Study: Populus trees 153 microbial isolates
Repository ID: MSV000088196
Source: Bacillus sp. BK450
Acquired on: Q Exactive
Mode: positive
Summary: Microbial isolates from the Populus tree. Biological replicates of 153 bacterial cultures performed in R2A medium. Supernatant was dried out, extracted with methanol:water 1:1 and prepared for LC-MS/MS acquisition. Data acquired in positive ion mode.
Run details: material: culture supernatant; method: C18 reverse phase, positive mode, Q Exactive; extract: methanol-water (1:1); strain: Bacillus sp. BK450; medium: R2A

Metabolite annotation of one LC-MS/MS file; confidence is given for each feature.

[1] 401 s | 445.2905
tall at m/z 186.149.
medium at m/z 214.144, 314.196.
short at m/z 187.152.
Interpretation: Likely formula C22H40N2O7 ([M+H]+, ion C22H41N2O7+). Class: Peptidomimetics.
Candidates for C22H40N2O7 [M+H]+, with the chance of each: Subenniatin A, CC(C)C(O)C(=O)N(C)C(C(=O)OC(C(=O)N(C)C(C(=O)O)C(C)C)C(C)C)C(C)C 6% | CC(C)CC(O)C(=O)NC(C(=O)OC(C(=O)NC(CC(C)C)C(=O)O)C(C)C)C(C)C 5% | not listed 89%
Peak formulas, by exact mass: 186.149: C10H20NO2+ | 214.144: C11H20NO3+ | 314.196: C16H28NO5+

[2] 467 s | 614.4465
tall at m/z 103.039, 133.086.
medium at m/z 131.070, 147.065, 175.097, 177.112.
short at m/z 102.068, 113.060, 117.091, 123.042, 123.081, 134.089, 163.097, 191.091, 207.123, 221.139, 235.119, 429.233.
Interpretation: Likely formula C30H60O11 ([M+NH4]+, ion C30H64NO11+). Class: Carboxylic acids and derivatives.
Candidates for C30H60O11 [M+NH4]+, with the chance of each: CCCCCCCCCCCCOCCOCCOCCOCCOCCOCCOCCOCCOCC(=O)O 23% | CCCCCCCCOCCOCCOCCOCCOCCOCCOCCOCCOCC(=O)OC(C)(C)C 19% | not listed 58%
Peak formulas, by exact mass: 103.039: C4H7O3+ | 113.060: C6H9O2+ | 123.081: C8H11O+ | 131.070: C6H11O3+ | 133.086: C6H13O3+ | 147.065: C6H11O4+ | 163.097: C7H15O4+ | 175.097: C8H15O4+ | 177.112: C8H17O4+ | 191.091: C8H15O5+ | 207.123: C9H19O5+ | 235.119: C10H19O6+ | 429.233: C18H37O11+

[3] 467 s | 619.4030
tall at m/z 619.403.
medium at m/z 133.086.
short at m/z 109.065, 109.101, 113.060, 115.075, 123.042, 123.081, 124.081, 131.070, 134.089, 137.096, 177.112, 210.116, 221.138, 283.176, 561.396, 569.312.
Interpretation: Likely formula C30H60O11 ([M+Na]+, ion C30H60NaO11+). Class: Carboxylic acids and derivatives. Another ion of the same compound would help confirm this.
Peak formulas, by exact mass: 109.065: C7H9O+ | 109.101: C8H13+ | 113.060: C6H9O2+ | 115.075: C6H11O2+ | 123.042: C5H8NaO2+ | 123.081: C8H11O+ | 131.070: C6H11O3+ | 133.086: C6H13O3+ | 137.096: C9H13O+ | 177.112: C8H17O4+ | 221.138: C10H21O5+ | 283.176: C12H27O7+ | 561.396: C28H58NaO9+ | 619.403: precursor

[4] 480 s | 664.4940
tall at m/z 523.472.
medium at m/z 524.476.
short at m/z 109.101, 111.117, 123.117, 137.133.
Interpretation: phosphatidylethanolamine; PE 30:0; C35H70NO8P; [M+H]+.
Peak formulas, by exact mass: 109.101: C8H13+ | 523.472: C33H63O4+

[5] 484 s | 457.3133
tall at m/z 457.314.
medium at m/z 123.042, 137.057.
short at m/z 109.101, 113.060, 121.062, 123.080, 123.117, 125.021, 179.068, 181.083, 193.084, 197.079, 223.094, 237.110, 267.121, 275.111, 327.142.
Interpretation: Likely formula C23H46O7 ([M+Na]+, ion C23H46NaO7+).
Candidates for C23H46O7 [M+Na]+, with the chance of each: CCCCCCCCCCCCCOCCOCCOCCOCCOCC(=O)O 13% | not listed 87%
Peak formulas, by exact mass: 109.101: C8H13+ | 113.060: C6H9O2+ | 121.062: C6H10NaO+ | 123.042: C5H8NaO2+ | 123.080: C8H11O+ | 123.117: C9H15+ | 125.021: C4H6NaO3+ | 137.057: C6H10NaO2+ | 181.083: C8H14NaO3+ | 197.079: C8H14NaO4+ | 275.111: C10H20NaO7+ | 457.314: precursor

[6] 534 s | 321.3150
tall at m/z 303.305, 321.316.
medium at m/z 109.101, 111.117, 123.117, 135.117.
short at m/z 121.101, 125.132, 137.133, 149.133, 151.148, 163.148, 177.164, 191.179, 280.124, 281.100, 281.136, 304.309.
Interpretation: The ion is C22H41O+. Class: Fatty Acyls.
Peak formulas, by exact mass: 109.101: C8H13+ | 111.117: C8H15+ | 121.101: C9H13+ | 123.117: C9H15+ | 125.132: C9H17+ | 135.117: C10H15+ | 137.133: C10H17+ | 149.133: C11H17+ | 151.148: C11H19+ | 163.148: C12H19+ | 177.164: C13H21+ | 191.179: C14H23+ | 303.305: C22H39+ | 321.316: precursor

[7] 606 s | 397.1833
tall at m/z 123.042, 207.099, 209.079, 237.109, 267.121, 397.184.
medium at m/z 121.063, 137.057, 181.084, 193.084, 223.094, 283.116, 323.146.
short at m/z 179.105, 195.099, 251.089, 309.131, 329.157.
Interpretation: Likely formula C18H30O8 ([M+Na]+, ion C18H30NaO8+).
Peak formulas, by exact mass: 121.063: C6H10NaO+ | 123.042: C5H8NaO2+ | 137.057: C6H10NaO2+ | 179.105: C9H16NaO2+ | 181.084: C8H14NaO3+ | 193.084: C9H14NaO3+ | 195.099: C9H16NaO3+ | 207.099: C10H16NaO3+ | 209.079: C9H14NaO4+ | 223.094: C10H16NaO4+ | 237.109: C11H18NaO4+ | 251.089: C11H16NaO5+ | 267.121: C12H20NaO5+ | 283.116: C12H20NaO6+ | 309.131: C14H22NaO6+ | 323.146: C15H24NaO6+ | 329.157: C14H26NaO7+ | 397.184: precursor
